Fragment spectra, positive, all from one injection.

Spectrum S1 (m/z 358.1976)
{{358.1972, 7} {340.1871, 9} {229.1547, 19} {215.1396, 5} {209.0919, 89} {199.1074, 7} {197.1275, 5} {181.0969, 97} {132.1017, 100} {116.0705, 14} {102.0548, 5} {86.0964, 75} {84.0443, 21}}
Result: C16H28N3O6+; most likely C16H27N3O6 as [M+H]+. No structure assigned. Class: Carboxylic acids and derivatives. Retention time: 89 s.
Assigned peaks: 84.0443 = C4H6NO+; 86.0964 = C5H12N+; 102.0548 = C4H8NO2+; 116.0705 = C5H10NO2+; 132.1017 = C6H14NO2+; 181.0969 = C9H13N2O2+; 197.1275 = C10H17N2O2+; 199.1074 = C9H15N2O3+; 209.0919 = C10H13N2O3+; 215.1396 = C10H19N2O3+; 229.1547 = C11H21N2O3+; 340.1871 = C16H26N3O5+ (loss of H2O); 358.1972 = precursor

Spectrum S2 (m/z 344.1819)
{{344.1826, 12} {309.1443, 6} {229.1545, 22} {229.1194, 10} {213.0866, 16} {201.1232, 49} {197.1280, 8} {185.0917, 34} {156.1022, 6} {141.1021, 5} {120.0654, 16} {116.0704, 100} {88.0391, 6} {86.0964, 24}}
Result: C15H26N3O6+; most likely C15H25N3O6 as [M+H]+. No structure assigned. Retention time: 90 s.
Assigned peaks: 86.0964 = C5H12N+; 88.0391 = C3H6NO2+; 116.0704 = C5H10NO2+; 120.0654 = C4H10NO3+; 141.1021 = C7H13N2O+; 156.1022 = C8H14NO2+; 185.0917 = C8H13N2O3+; 197.1280 = C10H17N2O2+; 201.1232 = C9H17N2O3+; 213.0866 = C9H13N2O4+; 229.1194 = C10H17N2O4+; 229.1545 = C11H21N2O3+; 309.1443 = C15H21N2O5+ (loss of H2O + NH3); 344.1826 = precursor

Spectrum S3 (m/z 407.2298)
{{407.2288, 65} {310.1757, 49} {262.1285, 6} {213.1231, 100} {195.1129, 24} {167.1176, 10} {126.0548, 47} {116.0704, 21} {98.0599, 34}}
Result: C20H31N4O5+; most likely C20H30N4O5 as [M+H]+. No structure assigned. Retention time: 91 s.
Possible structures for C20H30N4O5 [M+H]+ (probability): O=C(O)C1CCCN1C(=O)C1CCCN1C(=O)C1CCCN1C(=O)C1CCCN1 (in silico) (22%); O=C(OC(=O)C1CCCN1C(=O)C1CCCN1)C1CCCN1C(=O)C1CCCN1 (4%); something else (74%)
Assigned peaks: 98.0599 = C5H8NO+; 116.0704 = C5H10NO2+; 126.0548 = C6H8NO2+; 167.1176 = C9H15N2O+; 195.1129 = C10H15N2O2+; 213.1231 = C10H17N2O3+; 310.1757 = C15H24N3O4+ (loss of C5H7NO); 407.2288 = precursor

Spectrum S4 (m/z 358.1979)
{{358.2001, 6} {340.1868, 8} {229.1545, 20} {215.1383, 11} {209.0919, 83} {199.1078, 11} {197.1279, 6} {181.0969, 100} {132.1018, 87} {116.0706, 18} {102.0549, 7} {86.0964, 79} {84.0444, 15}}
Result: C16H28N3O6+; most likely C16H27N3O6 as [M+H]+. No structure assigned. Class: Carboxylic acids and derivatives. Retention time: 94 s.
Assigned peaks: 84.0444 = C4H6NO+; 86.0964 = C5H12N+; 102.0549 = C4H8NO2+; 116.0706 = C5H10NO2+; 132.1018 = C6H14NO2+; 181.0969 = C9H13N2O2+; 197.1279 = C10H17N2O2+; 199.1078 = C9H15N2O3+; 209.0919 = C10H13N2O3+; 215.1383 = C10H19N2O3+; 229.1545 = C11H21N2O3+; 340.1868 = C16H26N3O5+ (loss of H2O); 358.2001 = precursor

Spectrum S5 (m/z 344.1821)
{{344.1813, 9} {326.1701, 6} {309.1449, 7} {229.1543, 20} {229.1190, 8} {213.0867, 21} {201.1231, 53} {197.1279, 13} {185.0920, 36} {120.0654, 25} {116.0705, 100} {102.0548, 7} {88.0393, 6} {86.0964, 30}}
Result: C15H26N3O6+; most likely C15H25N3O6 as [M+H]+. No structure assigned. Retention time: 95 s.
Assigned peaks: 86.0964 = C5H12N+; 88.0393 = C3H6NO2+; 102.0548 = C4H8NO2+; 116.0705 = C5H10NO2+; 120.0654 = C4H10NO3+; 185.0920 = C8H13N2O3+; 197.1279 = C10H17N2O2+; 201.1231 = C9H17N2O3+; 213.0867 = C9H13N2O4+; 229.1190 = C10H17N2O4+; 229.1543 = C11H21N2O3+; 309.1449 = C15H21N2O5+ (loss of H2O + NH3); 326.1701 = C15H24N3O5+ (loss of H2O); 344.1813 = precursor

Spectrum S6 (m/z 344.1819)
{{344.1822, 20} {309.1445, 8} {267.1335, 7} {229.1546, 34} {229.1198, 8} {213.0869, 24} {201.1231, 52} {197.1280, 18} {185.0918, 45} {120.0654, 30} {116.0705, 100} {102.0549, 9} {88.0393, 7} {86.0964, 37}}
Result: C15H26N3O6+; most likely C15H25N3O6 as [M+H]+. No structure assigned. Retention time: 100 s.
Assigned peaks: 86.0964 = C5H12N+; 88.0393 = C3H6NO2+; 102.0549 = C4H8NO2+; 116.0705 = C5H10NO2+; 120.0654 = C4H10NO3+; 185.0918 = C8H13N2O3+; 197.1280 = C10H17N2O2+; 201.1231 = C9H17N2O3+; 213.0869 = C9H13N2O4+; 229.1546 = C11H21N2O3+; 267.1335 = C13H19N2O4+ (loss of C2H7NO2); 309.1445 = C15H21N2O5+ (loss of H2O + NH3); 344.1822 = precursor

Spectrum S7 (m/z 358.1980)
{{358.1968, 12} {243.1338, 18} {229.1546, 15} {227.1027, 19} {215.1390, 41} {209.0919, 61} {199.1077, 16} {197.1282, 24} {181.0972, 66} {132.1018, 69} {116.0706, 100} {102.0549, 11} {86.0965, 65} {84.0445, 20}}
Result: C16H28N3O6+; most likely C16H27N3O6 as [M+H]+. No structure assigned. Class: Carboxylic acids and derivatives. Retention time: 104 s.
Assigned peaks: 84.0445 = C4H6NO+; 86.0965 = C5H12N+; 102.0549 = C4H8NO2+; 116.0706 = C5H10NO2+; 132.1018 = C6H14NO2+; 181.0972 = C9H13N2O2+; 197.1282 = C10H17N2O2+; 199.1077 = C9H15N2O3+; 209.0919 = C10H13N2O3+; 215.1390 = C10H19N2O3+; 227.1027 = C10H15N2O4+; 229.1546 = C11H21N2O3+; 243.1338 = C11H19N2O4+; 358.1968 = precursor

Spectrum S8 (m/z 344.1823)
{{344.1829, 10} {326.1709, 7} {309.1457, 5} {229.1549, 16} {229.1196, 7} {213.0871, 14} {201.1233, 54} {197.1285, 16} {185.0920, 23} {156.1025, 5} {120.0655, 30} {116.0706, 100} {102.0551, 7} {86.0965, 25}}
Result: C15H26N3O6+; most likely C15H25N3O6 as [M+H]+. No structure assigned. Retention time: 105 s.
Assigned peaks: 86.0965 = C5H12N+; 102.0551 = C4H8NO2+; 116.0706 = C5H10NO2+; 120.0655 = C4H10NO3+; 156.1025 = C8H14NO2+; 185.0920 = C8H13N2O3+; 197.1285 = C10H17N2O2+; 201.1233 = C9H17N2O3+; 213.0871 = C9H13N2O4+; 229.1196 = C10H17N2O4+; 229.1549 = C11H21N2O3+; 309.1457 = C15H21N2O5+ (loss of H2O + NH3); 326.1709 = C15H24N3O5+ (loss of H2O); 344.1829 = precursor

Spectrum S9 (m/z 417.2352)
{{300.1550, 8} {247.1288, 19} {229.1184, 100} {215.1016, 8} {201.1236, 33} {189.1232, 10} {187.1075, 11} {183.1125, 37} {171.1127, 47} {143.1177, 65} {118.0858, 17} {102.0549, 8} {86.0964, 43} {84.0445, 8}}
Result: C18H33N4O7+; most likely C18H32N4O7 as [M+H]+. No structure assigned. Retention time: 109 s.
Assigned peaks: 84.0445 = C4H6NO+; 86.0964 = C5H12N+; 102.0549 = C4H8NO2+; 118.0858 = C5H12NO2+; 143.1177 = C7H15N2O+; 171.1127 = C8H15N2O2+; 183.1125 = C9H15N2O2+; 187.1075 = C8H15N2O3+; 189.1232 = C8H17N2O3+; 201.1236 = C9H17N2O3+; 215.1016 = C9H15N2O4+; 229.1184 = C10H17N2O4+; 247.1288 = C10H19N2O5+; 300.1550 = C13H22N3O5+

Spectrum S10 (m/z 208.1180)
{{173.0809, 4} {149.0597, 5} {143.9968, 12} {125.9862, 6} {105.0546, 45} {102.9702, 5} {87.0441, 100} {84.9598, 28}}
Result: C8H18NO5+; most likely C8H14O5 as [M+NH4]+. No structure assigned. Retention time: 109 s.
Possible structures for C8H14O5 [M+NH4]+ (probability): CC(O)CC(=O)OC(C)CC(=O)O (18%); 4-hydroxybutanoyl 3-hydroxybutanoate, CC(O)CC(=O)OC(=O)CCCO (3%); something else (79%)
Assigned peaks: 87.0441 = C4H7O2+; 105.0546 = C4H9O3+; 173.0809 = C8H13O4+ (loss of H2O + NH3)

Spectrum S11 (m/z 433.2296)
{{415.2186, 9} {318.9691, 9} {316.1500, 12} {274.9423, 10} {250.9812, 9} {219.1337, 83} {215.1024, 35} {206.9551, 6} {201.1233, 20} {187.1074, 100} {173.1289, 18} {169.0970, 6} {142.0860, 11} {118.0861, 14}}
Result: C18H33N4O8+; most likely C18H32N4O8 as [M+H]+. No structure assigned. Class: Polypeptides. Retention time: 111 s.
Possible structures for C18H32N4O8 [M+H]+ (probability): CC(C)C(NC(=O)C(NC(=O)C(NC(=O)C(N)CC(=O)O)C(C)C)C(C)O)C(=O)O (in silico) (12%); something else (88%)
Assigned peaks: 118.0861 = C5H12NO2+; 142.0860 = C7H12NO2+; 169.0970 = C8H13N2O2+; 173.1289 = C8H17N2O2+; 187.1074 = C8H15N2O3+; 201.1233 = C9H17N2O3+; 215.1024 = C9H15N2O4+; 219.1337 = C9H19N2O4+; 316.1500 = C13H22N3O6+; 415.2186 = C18H31N4O7+ (loss of H2O)

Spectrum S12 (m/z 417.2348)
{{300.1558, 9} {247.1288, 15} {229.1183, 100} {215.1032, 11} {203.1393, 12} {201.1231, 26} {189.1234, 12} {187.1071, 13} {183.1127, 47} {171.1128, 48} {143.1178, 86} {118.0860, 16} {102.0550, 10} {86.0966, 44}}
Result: C18H33N4O7+; most likely C18H32N4O7 as [M+H]+. No structure assigned. Retention time: 114 s.
Assigned peaks: 86.0966 = C5H12N+; 102.0550 = C4H8NO2+; 118.0860 = C5H12NO2+; 143.1178 = C7H15N2O+; 171.1128 = C8H15N2O2+; 183.1127 = C9H15N2O2+; 187.1071 = C8H15N2O3+; 189.1234 = C8H17N2O3+; 201.1231 = C9H17N2O3+; 203.1393 = C9H19N2O3+; 215.1032 = C9H15N2O4+; 229.1183 = C10H17N2O4+; 247.1288 = C10H19N2O5+; 300.1558 = C13H22N3O5+

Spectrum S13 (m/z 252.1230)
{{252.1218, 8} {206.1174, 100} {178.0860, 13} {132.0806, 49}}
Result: C13H18NO4+; most likely C13H17NO4 as [M+H]+. No structure assigned. Class: Carboxylic acids and derivatives. Retention time: 115 s.
Possible structures for C13H17NO4 [M+H]+ (probability): 2-[(2-ethoxy-2-oxoethyl)amino]-3-phenylpropanoic acid, CCOC(=O)CNC(Cc1ccccc1)C(=O)O (19%); 2-[(2-ethoxyacetyl)amino]-3-phenylpropanoic acid, CCOCC(=O)NC(Cc1ccccc1)C(=O)O (13%); something else (68%)
Assigned peaks: 132.0806 = C9H10N+; 178.0860 = C10H12NO2+ (loss of C3H6O2); 206.1174 = C12H16NO2+ (loss of CH2O2); 252.1218 = precursor

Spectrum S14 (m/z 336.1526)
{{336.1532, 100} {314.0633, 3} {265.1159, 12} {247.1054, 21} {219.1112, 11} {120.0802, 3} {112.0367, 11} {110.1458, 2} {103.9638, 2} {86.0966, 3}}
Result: C14H23N3NaO5+; most likely C14H23N3O5 as [M+Na]+. No structure assigned. Retention time: 119 s.
Assigned peaks: 86.0966 = C5H12N+; 112.0367 = C3H7NNaO2+; 120.0802 = C8H10N+; 219.1112 = C10H16N2NaO2+; 247.1054 = C11H16N2NaO3+ (loss of C3H7NO2); 265.1159 = C11H18N2NaO4+ (loss of C3H5NO); 336.1532 = precursor

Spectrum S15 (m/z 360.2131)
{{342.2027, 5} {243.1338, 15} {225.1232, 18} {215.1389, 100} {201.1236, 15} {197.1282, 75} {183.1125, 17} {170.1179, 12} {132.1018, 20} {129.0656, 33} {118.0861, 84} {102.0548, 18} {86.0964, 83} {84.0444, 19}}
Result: C16H30N3O6+; most likely C16H29N3O6 as [M+H]+. No structure assigned. Retention time: 120 s.
Possible structures for C16H29N3O6 [M+H]+ (probability): Glu-Leu-Val, CC(C)CC(NC(=O)C(N)CCC(=O)O)C(=O)NC(C(=O)O)C(C)C (20%); Glu-Ile-Val, CCC(C)C(NC(=O)C(N)CCC(=O)O)C(=O)NC(C(=O)O)C(C)C (7%); something else (73%)
Assigned peaks: 84.0444 = C4H6NO+; 86.0964 = C5H12N+; 102.0548 = C4H8NO2+; 118.0861 = C5H12NO2+; 129.0656 = C5H9N2O2+; 132.1018 = C6H14NO2+; 170.1179 = C9H16NO2+; 183.1125 = C9H15N2O2+; 197.1282 = C10H17N2O2+; 201.1236 = C9H17N2O3+; 215.1389 = C10H19N2O3+; 225.1232 = C11H17N2O3+; 243.1338 = C11H19N2O4+; 342.2027 = C16H28N3O5+ (loss of H2O)

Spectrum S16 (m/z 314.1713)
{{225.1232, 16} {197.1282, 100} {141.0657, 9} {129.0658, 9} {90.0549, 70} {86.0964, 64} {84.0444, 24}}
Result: Composition C14H24N3O5+; not identified further. Retention time: 122 s.
Assigned peaks: 84.0444 = C4H6NO+; 86.0964 = C5H12N+; 90.0549 = C3H8NO2+; 129.0658 = C5H9N2O2+; 141.0657 = C6H9N2O2+; 197.1282 = C10H17N2O2+; 225.1232 = C11H17N2O3+ (loss of C3H7NO2)

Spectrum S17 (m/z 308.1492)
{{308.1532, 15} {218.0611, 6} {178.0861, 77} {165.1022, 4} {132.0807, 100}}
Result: C16H22NO5+; most likely C16H21NO5 as [M+H]+. No structure assigned. Class: Carboxylic acids and derivatives. Retention time: 123 s.
Assigned peaks: 132.0807 = C9H10N+; 178.0861 = C10H12NO2+

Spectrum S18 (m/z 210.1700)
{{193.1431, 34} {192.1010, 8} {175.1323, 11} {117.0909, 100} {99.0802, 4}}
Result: C9H24NO4+; most likely C9H20O4 as [M+NH4]+. No structure assigned. Class: Organooxygen compounds. Retention time: 124 s.
Possible structures for C9H20O4 [M+NH4]+ (probability): 1-[2-(2-hydroxypropoxy)propoxy]propan-2-ol, CC(O)COCC(C)OCC(C)O (12%); 3-[3-(3-hydroxypropoxy)propoxy]propan-1-ol, OCCCOCCCOCCCO (8%); something else (80%)
Assigned peaks: 99.0802 = C6H11O+; 117.0909 = C6H13O2+ (loss of C3H11NO2); 175.1323 = C9H19O3+ (loss of H2O + NH3); 193.1431 = C9H21O4+ (loss of NH3)

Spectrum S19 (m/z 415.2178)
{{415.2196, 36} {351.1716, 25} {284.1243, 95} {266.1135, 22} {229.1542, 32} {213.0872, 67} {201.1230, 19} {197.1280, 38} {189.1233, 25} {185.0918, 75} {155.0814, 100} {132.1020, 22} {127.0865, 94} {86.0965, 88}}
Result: C18H31N4O7+; most likely C18H30N4O7 as [M+H]+. No structure assigned. Retention time: 125 s.
Assigned peaks: 86.0965 = C5H12N+; 127.0865 = C6H11N2O+; 132.1020 = C6H14NO2+; 155.0814 = C7H11N2O2+; 185.0918 = C8H13N2O3+; 189.1233 = C8H17N2O3+; 197.1280 = C10H17N2O2+; 201.1230 = C9H17N2O3+; 213.0872 = C9H13N2O4+; 229.1542 = C11H21N2O3+; 266.1135 = C12H16N3O4+; 284.1243 = C12H18N3O5+; 415.2196 = precursor

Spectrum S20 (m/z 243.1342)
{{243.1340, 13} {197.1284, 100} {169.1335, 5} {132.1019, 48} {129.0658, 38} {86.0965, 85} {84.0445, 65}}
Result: Composition C11H19N2O4+; not identified further. Class: Carboxylic acids and derivatives. Retention time: 126 s.
Assigned peaks: 84.0445 = C4H6NO+; 86.0965 = C5H12N+; 129.0658 = C5H9N2O2+; 132.1019 = C6H14NO2+; 169.1335 = C9H17N2O+ (loss of C2H2O3); 197.1284 = C10H17N2O2+ (loss of CH2O2); 243.1340 = precursor

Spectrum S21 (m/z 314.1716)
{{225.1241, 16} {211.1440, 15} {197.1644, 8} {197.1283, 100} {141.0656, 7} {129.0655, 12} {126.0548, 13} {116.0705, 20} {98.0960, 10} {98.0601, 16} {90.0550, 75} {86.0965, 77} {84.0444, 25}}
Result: Composition C14H24N3O5+; not identified further. Retention time: 128 s.
Assigned peaks: 84.0444 = C4H6NO+; 86.0965 = C5H12N+; 90.0550 = C3H8NO2+; 98.0601 = C5H8NO+; 98.0960 = C6H12N+; 116.0705 = C5H10NO2+; 126.0548 = C6H8NO2+; 129.0655 = C5H9N2O2+; 141.0656 = C6H9N2O2+; 197.1283 = C10H17N2O2+; 197.1644 = C11H21N2O+; 211.1440 = C11H19N2O2+; 225.1241 = C11H17N2O3+ (loss of C3H7NO2)

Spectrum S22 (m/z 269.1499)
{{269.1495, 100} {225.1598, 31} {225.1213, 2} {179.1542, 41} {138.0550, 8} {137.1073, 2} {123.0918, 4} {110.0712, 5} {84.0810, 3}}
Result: C13H21N2O4+; most likely C13H20N2O4 as [M+H]+. No structure assigned. Class: Carboxylic acids and derivatives. Retention time: 130 s.
Assigned peaks: 84.0810 = C5H10N+; 123.0918 = C7H11N2+; 137.1073 = C8H13N2+; 138.0550 = C7H8NO2+; 179.1542 = C11H19N2+ (loss of C2H2O4); 225.1598 = C12H21N2O2+ (loss of CO2); 269.1495 = precursor

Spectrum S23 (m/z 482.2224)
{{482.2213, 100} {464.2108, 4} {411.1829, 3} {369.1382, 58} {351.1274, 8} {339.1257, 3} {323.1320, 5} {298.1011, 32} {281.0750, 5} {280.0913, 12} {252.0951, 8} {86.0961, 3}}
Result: Not annotated. Retention time: 133 s.

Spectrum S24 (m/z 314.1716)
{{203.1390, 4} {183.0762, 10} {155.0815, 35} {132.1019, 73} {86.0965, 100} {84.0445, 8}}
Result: Composition C14H24N3O5+; not identified further. Retention time: 134 s.
Assigned peaks: 84.0445 = C4H6NO+; 86.0965 = C5H12N+; 132.1019 = C6H14NO2+; 155.0815 = C7H11N2O2+; 183.0762 = C8H11N2O3+; 203.1390 = C9H19N2O3+

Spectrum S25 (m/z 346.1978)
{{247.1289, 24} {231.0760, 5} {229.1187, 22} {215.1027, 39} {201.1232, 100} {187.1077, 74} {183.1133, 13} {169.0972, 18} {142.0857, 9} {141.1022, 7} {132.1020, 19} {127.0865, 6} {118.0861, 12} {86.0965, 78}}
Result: C15H28N3O6+; most likely C15H27N3O6 as [M+H]+. No structure assigned. Class: Polypeptides. Retention time: 135 s.
Possible structures for C15H27N3O6 [M+H]+ (probability): Val-Asp-Ile, CCC(C)C(NC(=O)C(CC(=O)O)NC(=O)C(N)C(C)C)C(=O)O (6%); Asp-Val-Ile, CCC(C)C(NC(=O)C(NC(=O)C(N)CC(=O)O)C(C)C)C(=O)O (4%); Leu-Asp-Val, CC(C)CC(N)C(=O)NC(CC(=O)O)C(=O)NC(C(=O)O)C(C)C (4%); Val-Asp-Leu, CC(C)CC(NC(=O)C(CC(=O)O)NC(=O)C(N)C(C)C)C(=O)O (3%); Asp-Val-Leu, CC(C)CC(NC(=O)C(NC(=O)C(N)CC(=O)O)C(C)C)C(=O)O (3%); something else (80%)
Assigned peaks: 86.0965 = C5H12N+; 118.0861 = C5H12NO2+; 127.0865 = C6H11N2O+; 132.1020 = C6H14NO2+; 141.1022 = C7H13N2O+; 142.0857 = C7H12NO2+; 169.0972 = C8H13N2O2+; 183.1133 = C9H15N2O2+; 187.1077 = C8H15N2O3+; 201.1232 = C9H17N2O3+; 215.1027 = C9H15N2O4+; 229.1187 = C10H17N2O4+; 247.1289 = C10H19N2O5+ (loss of C5H9NO)

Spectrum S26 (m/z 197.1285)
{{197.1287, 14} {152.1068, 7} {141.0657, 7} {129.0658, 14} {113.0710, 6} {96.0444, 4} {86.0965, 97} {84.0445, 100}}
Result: Composition C10H17N2O2+; not identified further. Class: Carboxylic acids and derivatives. Retention time: 136 s.
Assigned peaks: 84.0445 = C4H6NO+; 86.0965 = C5H12N+; 96.0444 = C5H6NO+; 113.0710 = C5H9N2O+ (loss of C5H8O); 129.0658 = C5H9N2O2+ (loss of C5H8); 141.0657 = C6H9N2O2+ (loss of C4H8); 152.1068 = C9H14NO+ (loss of CH3NO); 197.1287 = precursor

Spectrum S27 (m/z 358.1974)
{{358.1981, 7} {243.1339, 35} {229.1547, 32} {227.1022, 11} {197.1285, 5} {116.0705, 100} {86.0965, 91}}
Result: C16H28N3O6+; most likely C16H27N3O6 as [M+H]+. No structure assigned. Class: Carboxylic acids and derivatives. Retention time: 136 s.
Possible structures for C16H27N3O6 [M+H]+ (probability): CCC(C)C(NC(=O)C(CO)NC(C)=O)C(=O)N1CCCC1C(=O)O (in silico) (12%); something else (88%)
Assigned peaks: 86.0965 = C5H12N+; 116.0705 = C5H10NO2+; 197.1285 = C10H17N2O2+; 227.1022 = C10H15N2O4+; 229.1547 = C11H21N2O3+; 243.1339 = C11H19N2O4+; 358.1981 = precursor

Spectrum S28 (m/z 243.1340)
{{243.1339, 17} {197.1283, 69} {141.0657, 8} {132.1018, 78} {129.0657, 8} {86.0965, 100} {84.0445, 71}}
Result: Composition C11H19N2O4+; not identified further. Class: Carboxylic acids and derivatives. Retention time: 137 s.
Assigned peaks: 84.0445 = C4H6NO+; 86.0965 = C5H12N+; 129.0657 = C5H9N2O2+; 132.1018 = C6H14NO2+; 141.0657 = C6H9N2O2+; 197.1283 = C10H17N2O2+ (loss of CH2O2); 243.1339 = precursor

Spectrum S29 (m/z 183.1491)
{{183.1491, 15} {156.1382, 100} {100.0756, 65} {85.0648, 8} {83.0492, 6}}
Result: C10H19N2O+; most likely C10H18N2O as [M+H]+. No structure assigned. Retention time: 180 s.
Assigned peaks: 83.0492 = C5H7O+; 85.0648 = C5H9O+ (loss of C5H10N2); 100.0756 = C5H10NO+ (loss of C5H9N); 156.1382 = C9H18NO+ (loss of HCN); 183.1491 = precursor

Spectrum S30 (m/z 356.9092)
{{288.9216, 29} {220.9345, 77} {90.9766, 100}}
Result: Unknown. Retention time: 259 s.

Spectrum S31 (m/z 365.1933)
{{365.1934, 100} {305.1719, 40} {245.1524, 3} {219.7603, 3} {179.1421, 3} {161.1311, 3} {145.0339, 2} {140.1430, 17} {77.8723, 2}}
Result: C18H30NaO6+; most likely C18H30O6 as [M+Na]+. No structure assigned. Retention time: 320 s.
Assigned peaks: 179.1421 = C12H19O+; 305.1719 = C16H26NaO4+ (loss of C2H4O2); 365.1934 = precursor

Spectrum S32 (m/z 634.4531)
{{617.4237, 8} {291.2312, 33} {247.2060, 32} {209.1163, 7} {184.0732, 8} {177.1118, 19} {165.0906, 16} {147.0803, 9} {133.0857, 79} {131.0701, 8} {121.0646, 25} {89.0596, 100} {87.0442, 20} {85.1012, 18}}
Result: Level 3: C33H60O10 | [M+NH4]+ | Nonoxynol-9 or isomer | O(CCOCCOCCOCCO)CCOCCOCCOCCOCCOc1ccc(CCCCCCCCC)cc1. Belongs to Benzenoids / Phenol ethers. Retention time: 324 s.
Assigned peaks: 85.1012 = C6H13+; 87.0442 = C4H7O2+; 89.0596 = C4H9O2+; 121.0646 = C8H9O+; 131.0701 = C6H11O3+; 133.0857 = C6H13O3+; 147.0803 = C10H11O+; 165.0906 = C10H13O2+; 177.1118 = C8H17O4+; 209.1163 = C12H17O3+; 247.2060 = C17H27O+; 291.2312 = C19H31O2+; 617.4237 = C33H61O10+ (loss of NH3)

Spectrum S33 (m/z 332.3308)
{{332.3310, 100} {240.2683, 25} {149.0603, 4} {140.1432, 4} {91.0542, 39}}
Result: Benzyl-dimethyl-tetradecylammonium, CCCCCCCCCCCCCC[N+](C)(C)Cc1ccccc1 or a close isomer (C23H42N, [M]+). Class: Benzene and substituted derivatives. Retention time: 331 s.
Possible structures for C23H42N [M]+ (probability): Benzyl-dimethyl-tetradecylammonium, CCCCCCCCCCCCCC[N+](C)(C)Cc1ccccc1 (98%); something else (2%)
Assigned peaks: 91.0542 = C7H7+; 140.1432 = C9H18N+; 240.2683 = C16H34N+ (loss of C7H8); 332.3310 = precursor

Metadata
Source: Tunicata
MS platform: Q Exactive
Preparation in this study: Frozen tunicate tissue extracted with dichloromethane-methanol (2:1); reverse phase C18 LC, ESI positive, Q Exactive.
Strain: Didemnum sp - Orange
Extract: dichloromethane-methanol (2:1)
Method: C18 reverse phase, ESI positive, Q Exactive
Material: tunicate tissue
Dataset: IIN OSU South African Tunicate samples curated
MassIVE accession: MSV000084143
